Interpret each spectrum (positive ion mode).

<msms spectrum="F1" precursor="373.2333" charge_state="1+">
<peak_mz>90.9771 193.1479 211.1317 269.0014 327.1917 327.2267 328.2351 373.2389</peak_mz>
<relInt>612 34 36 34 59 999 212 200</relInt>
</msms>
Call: Unassigned. RT 7.3 min.

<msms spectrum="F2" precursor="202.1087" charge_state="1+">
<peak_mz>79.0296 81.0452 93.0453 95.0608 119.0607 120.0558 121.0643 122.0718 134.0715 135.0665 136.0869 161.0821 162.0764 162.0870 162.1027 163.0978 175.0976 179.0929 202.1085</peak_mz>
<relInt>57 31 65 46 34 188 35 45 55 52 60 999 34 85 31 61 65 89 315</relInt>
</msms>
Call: Composition C10H12N5+; not identified further. (p = 0.99). RT 7.5 min.

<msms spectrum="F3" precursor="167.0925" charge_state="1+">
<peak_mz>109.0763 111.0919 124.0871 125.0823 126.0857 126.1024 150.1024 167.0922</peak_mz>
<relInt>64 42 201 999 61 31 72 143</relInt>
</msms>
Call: Ion C7H11N4O+, likely [M+H]+ of C7H10N4O; structure open. Class: Organonitrogen compounds. (p = 0.95). RT 7.4 min.
Chance of each structure for C7H10N4O [M+H]+: CC(=O)Nc1nc(C)nc(C)n1 (in silico) 0.06; CC(=O)Nc1nnc(C)c(C)n1 (in silico) 0.05; N-[6-(methylamino)pyrimidin-4-yl]acetamide, CNc1cc(NC(C)=O)ncn1 0.04; not listed 0.85

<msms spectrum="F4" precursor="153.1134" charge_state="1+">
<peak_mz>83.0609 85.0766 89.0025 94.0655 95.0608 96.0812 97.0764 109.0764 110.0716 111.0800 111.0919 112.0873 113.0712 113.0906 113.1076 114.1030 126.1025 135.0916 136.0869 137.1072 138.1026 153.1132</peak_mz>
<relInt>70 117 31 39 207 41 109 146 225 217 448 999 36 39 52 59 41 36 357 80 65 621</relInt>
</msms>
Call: Fragments: 136.0869 C7H10N3+, 112.0873 C5H10N3+, 111.0919 C6H11N2+, 110.0716 C5H8N3+. Composition C7H13N4+; not identified further. (p = 1.00). RT 7.4 min.

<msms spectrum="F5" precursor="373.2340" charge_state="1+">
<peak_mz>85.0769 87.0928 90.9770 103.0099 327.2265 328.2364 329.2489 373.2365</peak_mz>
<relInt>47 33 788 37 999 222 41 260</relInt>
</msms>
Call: No confident match or formula. RT 7.4 min.

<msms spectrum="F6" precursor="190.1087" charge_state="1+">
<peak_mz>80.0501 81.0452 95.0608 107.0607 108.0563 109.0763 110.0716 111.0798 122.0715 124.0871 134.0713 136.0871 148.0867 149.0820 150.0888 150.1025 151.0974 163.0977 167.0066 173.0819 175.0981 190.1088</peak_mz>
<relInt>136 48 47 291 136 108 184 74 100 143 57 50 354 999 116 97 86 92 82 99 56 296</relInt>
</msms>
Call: Composition C9H12N5+; not identified further. (p = 0.97). RT 7.3 min.

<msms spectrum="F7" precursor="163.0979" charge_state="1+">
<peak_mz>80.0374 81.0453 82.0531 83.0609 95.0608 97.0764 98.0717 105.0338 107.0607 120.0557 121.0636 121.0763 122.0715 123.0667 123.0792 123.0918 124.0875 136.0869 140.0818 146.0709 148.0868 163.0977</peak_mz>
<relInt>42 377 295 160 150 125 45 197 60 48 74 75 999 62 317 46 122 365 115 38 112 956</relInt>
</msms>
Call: Composition C8H11N4+; not identified further. (p = 1.00). RT 7.3 min.

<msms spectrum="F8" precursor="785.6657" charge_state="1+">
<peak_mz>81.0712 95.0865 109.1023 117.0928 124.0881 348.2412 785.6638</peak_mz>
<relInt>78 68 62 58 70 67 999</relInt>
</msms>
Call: Unknown. RT 7.5 min.

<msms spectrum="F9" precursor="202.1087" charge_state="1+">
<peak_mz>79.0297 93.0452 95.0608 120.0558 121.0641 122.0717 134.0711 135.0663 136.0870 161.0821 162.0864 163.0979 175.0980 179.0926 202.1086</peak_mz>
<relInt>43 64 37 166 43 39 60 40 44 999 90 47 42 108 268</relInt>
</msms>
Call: Assigned ions: 163.0979 C8H11N4+, 161.0821 C8H9N4+, 136.0870 C7H10N3+, 134.0711 C7H8N3+, 120.0558 C6H6N3+, 93.0452 C5H5N2+. Composition C10H12N5+; not identified further. (p = 0.99). RT 7.4 min.

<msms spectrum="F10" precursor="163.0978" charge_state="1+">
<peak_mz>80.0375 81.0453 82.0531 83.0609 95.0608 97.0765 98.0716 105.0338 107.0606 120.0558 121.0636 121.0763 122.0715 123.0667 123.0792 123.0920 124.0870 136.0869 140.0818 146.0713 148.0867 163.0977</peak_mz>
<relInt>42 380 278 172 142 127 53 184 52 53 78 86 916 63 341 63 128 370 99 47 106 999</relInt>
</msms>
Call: Main product ions: 122.0715 C6H8N3+, 81.0453 C4H5N2+. Composition C8H11N4+; not identified further. (p = 1.00). RT 7.4 min.

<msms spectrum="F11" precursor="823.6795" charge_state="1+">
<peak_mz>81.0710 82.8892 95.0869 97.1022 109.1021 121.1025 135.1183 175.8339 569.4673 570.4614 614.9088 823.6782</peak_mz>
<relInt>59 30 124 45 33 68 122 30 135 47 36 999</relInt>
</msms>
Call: Unassigned. RT 7.5 min.

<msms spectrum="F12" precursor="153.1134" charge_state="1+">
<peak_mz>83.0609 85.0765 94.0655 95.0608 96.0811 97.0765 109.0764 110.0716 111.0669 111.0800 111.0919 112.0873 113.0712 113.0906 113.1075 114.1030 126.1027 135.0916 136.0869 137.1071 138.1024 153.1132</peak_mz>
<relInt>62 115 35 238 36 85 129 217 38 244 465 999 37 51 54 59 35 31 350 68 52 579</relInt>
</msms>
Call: Fragments: 136.0869 C7H10N3+, 112.0873 C5H10N3+, 111.0919 C6H11N2+. Composition C7H13N4+; not identified further. (p = 1.00). RT 7.3 min.

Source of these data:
Source given for the study: Bike
MS platform: Q Exactive
Study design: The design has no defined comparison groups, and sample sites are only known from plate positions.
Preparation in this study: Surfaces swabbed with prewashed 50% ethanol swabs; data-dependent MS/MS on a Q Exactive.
Material: swab of bike, helmet or lock surface
Setting: bike and helmet surfaces
Extract: 50% ethanol swab
Study: Wide MS Course Human Habitat Group 1
MassIVE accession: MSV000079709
